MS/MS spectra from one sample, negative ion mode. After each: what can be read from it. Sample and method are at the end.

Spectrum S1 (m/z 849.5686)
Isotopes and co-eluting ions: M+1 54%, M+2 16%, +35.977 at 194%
61.9871  20; 255.2337  10 (C16H31O2-); 283.2439  18 (C21H31-); 311.2967  100 (C20H39O2-); 312.2997  14; 327.2340  54 (C22H31O2-); 328.2384  6; 811.0108  4; 849.5616  12 (C48H82O10P- (precursor))
Ion formula C48H82O10P-; adduct and structure open. Class: Glycerophospholipids. Estimated probability 0.96. Elutes at 652 s. CE 24.

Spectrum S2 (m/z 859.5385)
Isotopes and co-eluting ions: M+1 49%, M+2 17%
61.9870  7; 88.9732  4; 92.0737  8; 96.9686  5; 112.9849  5; 127.0004  6; 152.9954  15 (C3H6O5P-); 223.0031  11; 241.0123  46 (C6H10O8P-); 255.2337  14 (C16H31O2-); 277.2184  11 (C18H29O2-); 279.2339  16 (C18H31O2-); 281.2481  28; 282.2550  5; 283.2650  12 (C18H35O2-); 297.0416  6 (C16H9O6-); 305.2477  10; 391.2261  9 (C19H36O6P-); 417.2421  9 (C21H38O6P-); 417.3883  5; 419.2610  10 (C28H35O3-); 859.5366  100 (C45H80O13P- (precursor))
PI 36:3, C45H81O13P, [M-H]-; phosphatidylinositol by its class-specific fragments. Elutes at 662 s. CE 24.

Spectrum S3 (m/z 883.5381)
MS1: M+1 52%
61.9870  3; 78.9577  5; 152.9952  16 (C3H6O5P-); 223.0014  12 (C6H8O7P-); 241.0122  52 (C6H10O8P-); 242.0162  3; 257.2270  5; 259.0229  5 (C6H12O9P-); 283.2651  43 (C18H35O2-); 284.2685  7; 297.0391  7 (C9H14O9P-); 301.2184  34 (C20H29O2-); 302.2211  6; 315.0519  3 (C16H11O7-); 419.2581  23 (C21H40O6P-); 420.2633  4; 437.2147  3; 581.3102  19 (C27H50O11P-); 582.3138  5; 599.2518  2; 599.3270  4; 883.5377  100 (C47H80O13P- (precursor))
Fragments are those of a phosphatidylinositol. Mass fits PI 18:0_20:5, C47H81O13P, as [M-H]-. Double-bond positions are not determined. Elutes at 656 s. CE 24.

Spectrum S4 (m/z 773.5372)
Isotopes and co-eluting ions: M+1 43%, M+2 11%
61.9868  5; 92.0751  5; 152.9949  9; 281.2493  100 (C18H33O2-); 282.2521  14; 773.5344  17 (C42H78O10P- (precursor))
Lipid: PG 18:1_18:1 (C42H79O10P, [M-H]-). Elutes at 681 s. CE 24.

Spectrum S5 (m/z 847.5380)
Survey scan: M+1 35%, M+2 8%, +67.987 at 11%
61.9869  39; 84.1197  11; 99.0913  12; 152.9956  19 (C3H6O5P-); 241.0118  32 (C6H10O8P-); 255.2338  12 (C16H31O2-); 267.2328  19 (C17H31O2-); 281.2487  100 (C18H33O2-); 282.2531  31; 311.2961  22 (C20H39O2-); 370.6769  13; 386.0096  12; 431.8503  13; 504.9357  14; 535.7523  14; 674.4816  14; 684.0182  11; 847.5347  70 (C44H80O13P- (precursor))
Fragments are those of a phosphatidylinositol. Mass fits PI 17:1_18:1, C44H81O13P, as [M-H]-. Double-bond positions are not determined. Elutes at 661 s. CE 24.

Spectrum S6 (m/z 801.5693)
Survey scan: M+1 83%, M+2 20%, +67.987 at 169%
61.9869  8; 70.0051  7; 83.0238  11; 92.0754  8; 214.1817  8; 253.2171  9 (C16H29O2-); 279.2341  100 (C18H31O2-); 280.2370  10; 281.2494  30 (C18H33O2-); 311.2968  92 (C20H39O2-); 733.7593  10; 801.5580  14 (C44H82O10P- (precursor))
Likely formula C44H83O10P ([M-H]-, ion C44H82O10P-). Class: Glycerophospholipids. Estimated probability 0.93. Elutes at 668 s. CE 24.

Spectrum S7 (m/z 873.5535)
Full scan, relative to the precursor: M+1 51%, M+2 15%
61.9872  43; 92.0747  18; 112.9841  11; 141.9888  7; 152.9956  10 (C3H6O5P-); 168.0424  17 (C8H8O4-•); 222.9986  9; 241.0128  47 (C6H10O8P-); 269.2510  8; 281.2493  11 (C18H33O2-); 283.2653  25 (C18H35O2-); 291.2342  46 (C19H31O2-); 292.2376  10; 419.2576  17 (C21H40O6P-); 554.3050  10; 581.3119  17 (C27H50O11P-); 715.0565  9; 797.6505  30; 798.6621  43; 822.5144  10; 871.5751  10; 873.5544  100 (C46H82O13P- (precursor))
[M-H]- of PI 18:0_19:3, C46H83O13P (rule-based lipid annotation). Elutes at 683 s. CE 24.

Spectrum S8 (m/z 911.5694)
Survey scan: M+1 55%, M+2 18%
78.9579  5; 79.9794  2; 83.0887  3; 92.0725  4; 152.9952  12; 210.7949  2; 223.0015  8 (C6H8O7P-); 241.0122  42 (C6H10O8P-); 259.0237  5 (C6H12O9P-); 283.2647  35 (C18H35O2-); 297.0404  7 (C16H9O6-); 308.2874  4; 315.0508  5 (C16H11O7-); 329.2491  37 (C22H33O2-); 330.2550  3; 419.2589  18; 510.8080  4; 581.3110  15 (C27H50O11P-); 599.3264  4; 627.2987  3; 888.1279  3; 911.5674  100 (C49H84O13P- (precursor))
[M-H]- of PI 18:0_22:5, C49H85O13P (rule-based lipid annotation). Elutes at 677 s. CE 24.

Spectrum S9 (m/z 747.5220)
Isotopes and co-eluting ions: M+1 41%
61.9869  14; 92.0747  8; 152.9951  11; 255.2337  40 (C16H31O2-); 281.2496  100 (C18H33O2-); 282.2535  17; 283.2642  5 (C18H35O2-); 432.1414  4; 436.3896  5; 521.9160  4; 747.5161  21 (C40H76O10P- (precursor))
phosphatidylglycerol (or its isomer BMP); PG 16:0_18:1; C40H77O10P; [M-H]-. Elutes at 688 s. CE 24.

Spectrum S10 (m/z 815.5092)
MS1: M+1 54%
61.9869  12; 83.0602  5; 88.9382  4; 92.0749  12; 126.0534  4; 129.0733  4; 152.9948  7; 160.8060  4; 171.0060  4; 255.2335  29 (C16H31O2-); 279.2332  11 (C18H31O2-); 281.2492  100 (C18H33O2-); 282.2531  15; 502.8093  5; 714.6693  5; 747.5225  61; 748.5269  22; 756.5740  8
Ion formula C41H77NaO12P-; adduct and structure open. Class: Glycerophospholipids. Another ion of the same compound would help confirm this. Estimated probability 0.97. Elutes at 680 s. CE 24.

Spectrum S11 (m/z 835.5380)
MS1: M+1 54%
61.9870  31; 92.0757  13; 152.9952  13 (C3H6O5P-); 158.8495  4; 223.0021  7 (C6H8O7P-); 241.0123  37 (C6H10O8P-); 253.2173  5 (C16H29O2-); 255.2339  44 (C16H31O2-); 256.2363  5; 281.2500  47 (C18H33O2-); 282.2536  16; 283.2657  5 (C18H35O2-); 297.0394  6 (C9H14O9P-); 311.2968  9 (C20H39O2-); 352.4317  4; 391.2279  20 (C26H31O3-); 419.2610  4 (C28H35O3-); 553.2788  9 (C25H46O11P-); 746.2310  5; 774.6005  8; 775.6013  6; 835.5371  100 (C43H80O13P- (precursor))
Lipid: PI 16:0_18:1 (C43H81O13P, [M-H]-). Elutes at 683 s. CE 24.

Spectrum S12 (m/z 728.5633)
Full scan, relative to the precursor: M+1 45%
281.2495  100 (C18H33O2-); 282.2531  15; 309.2813  4 (C20H37O2-); 464.3160  7 (C23H47NO6P-); 728.5634  9 (C41H79NO7P- (precursor))
Likely formula C41H80NO7P ([M-H]-, ion C41H79NO7P-). Estimated probability 0.99. Elutes at 653 s. CE 24.

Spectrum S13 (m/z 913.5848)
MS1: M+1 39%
126.9998  13; 152.9947  13; 171.0219  14 (C7H8O3P-); 198.2203  12; 241.0125  56 (C6H10O8P-); 283.2648  42 (C18H35O2-); 331.2641  35 (C22H35O2-); 371.6720  14; 415.4052  13; 466.3631  16; 581.3122  25 (C27H50O11P-); 911.5749  30; 913.5812  100
phosphatidylinositol; PI 18:0_22:4; C49H87O13P; [M-H]-. Double-bond positions are not determined. Elutes at 689 s. CE 24.

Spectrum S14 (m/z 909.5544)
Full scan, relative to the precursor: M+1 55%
90.0425  9; 90.0772  11; 92.0741  13; 152.9956  22 (C3H6O5P-); 223.0022  13 (C6H8O7P-); 241.0123  47 (C6H10O8P-); 281.2535  11; 283.2650  33 (C18H35O2-); 296.7155  13; 297.0385  13 (C9H14O9P-); 316.1948  11; 327.2350  39; 419.2582  19 (C21H40O6P-); 449.4772  11; 581.3106  14 (C27H50O11P-); 688.1790  11; 909.5516  100 (C49H82O13P- (precursor))
Head-group and chain ions give phosphatidylinositol: PI 18:0_22:6, C49H83O13P, [M-H]-. Chain lengths come from the fragments; sn-positions and double-bond positions are open. Elutes at 666 s. CE 24.

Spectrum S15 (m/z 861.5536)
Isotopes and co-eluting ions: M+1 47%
78.9580  4; 152.9949  12; 223.0019  9 (C6H8O7P-); 241.0121  39 (C6H10O8P-); 241.0367  2 (C10H9O7-); 255.2340  2 (C16H31O2-); 259.0244  3 (C13H7O6-); 279.2337  22 (C18H31O2-); 280.2378  2; 281.2495  30 (C18H33O2-); 281.2785  2; 282.2530  6; 283.2648  18 (C18H35O2-); 284.2703  3; 297.0396  6 (C9H14O9P-); 415.2264  2 (C21H36O6P-); 417.2445  7 (C28H33O3-); 419.2574  10 (C21H40O6P-); 579.2949  8 (C27H48O11P-); 580.3019  3; 581.3117  7 (C27H50O11P-); 861.5526  100 (C45H82O13P- (precursor))
Lipid: PI 36:2 (C45H83O13P, [M-H]-). Only the total of carbons and double bonds is known. Elutes at 684 s. CE 24.

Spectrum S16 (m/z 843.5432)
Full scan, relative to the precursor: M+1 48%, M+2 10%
61.9869  10; 83.0237  26; 241.0116  49 (C6H10O8P-); 281.2498  36 (C18H33O2-); 295.2286  12 (C18H31O3-); 303.2333  69 (C20H31O2-); 304.2382  22; 316.9859  11; 377.2477  59 (C19H38O5P-); 539.3015  17 (C25H48O10P-); 783.6368  18; 843.5418  100 (C45H80O12P- (precursor))
Ion formula C45H80O12P-; adduct and structure open. Class: Glycerophospholipids. Estimated probability 0.99. Elutes at 662 s. CE 24.

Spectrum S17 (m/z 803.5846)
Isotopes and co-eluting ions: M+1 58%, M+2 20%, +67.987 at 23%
253.2191  5; 255.2348  8; 281.2494  100 (C18H33O2-); 282.2528  13; 311.2966  78 (C20H39O2-); 312.3003  11; 744.5628  6; 803.5825  19 (C44H84O10P- (precursor))
[M-H]- of PG 18:1_20:0, C44H85O10P (rule-based lipid annotation). Elutes at 690 s. CE 24.

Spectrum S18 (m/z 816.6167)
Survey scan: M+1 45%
61.9870  18; 84.8838  13; 92.0725  19 (C3H10NO2-); 195.1084  15; 279.2331  55 (C18H31O2-); 281.2500  100 (C18H33O2-); 282.2537  23; 756.5995  18; 757.6031  20
Ion formula C45H87NO9P-; adduct and structure open. Class: Glycerophospholipids. Estimated probability 0.96. Elutes at 659 s. CE 24.

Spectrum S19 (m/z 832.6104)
61.9869  14; 92.0731  11; 225.8192  4; 255.2331  5 (C16H31O2-); 279.2337  7 (C18H31O2-); 281.2497  100 (C18H33O2-); 282.2524  19; 283.2642  13 (C18H35O2-); 309.2811  7 (C20H37O2-); 328.7321  4; 401.7929  4; 494.3613  5 (C25H53NO6P-); 685.2043  4; 758.6083  11 (C43H85NO7P- (C2H2O3 lost)); 759.6140  7; 771.6427  5; 772.5896  11 (C43H83NO8P- (C2H4O2 lost))
Ion formula C45H87NO10P-; adduct and structure open. Class: Glycerophospholipids. Estimated probability 0.98. Elutes at 685 s. CE 24.

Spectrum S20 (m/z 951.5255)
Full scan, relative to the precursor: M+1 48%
81.9896  11; 152.9503  11; 239.7394  10; 241.0127  29; 268.7530  10; 283.2650  20 (C18H35O2-); 301.2181  16 (C20H29O2-); 315.9979  11 (C9H10NaO9P-•); 419.2583  13; 492.4839  10; 581.3115  21; 883.5338  100; 884.5413  54; 938.1489  13
[M-H+HCOONa]- of PI 38:5, C47H81O13P. Another ion of the same compound would help confirm this. Estimated probability 0.92. Elutes at 652 s. CE 24.

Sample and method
Organism or sample type: Homo sapiens
Mass spectrometer: Thermo Q Exactive Orbitrap
This injection: genotype: IFITM3 overexpression; material: cultured cells; strain: THP1; group: THP1 Oe-IFITM3; chromatography: Reversed phase; ACQUITY UPLC HSS T3 (150 x 2.1mm,1.8um)
Data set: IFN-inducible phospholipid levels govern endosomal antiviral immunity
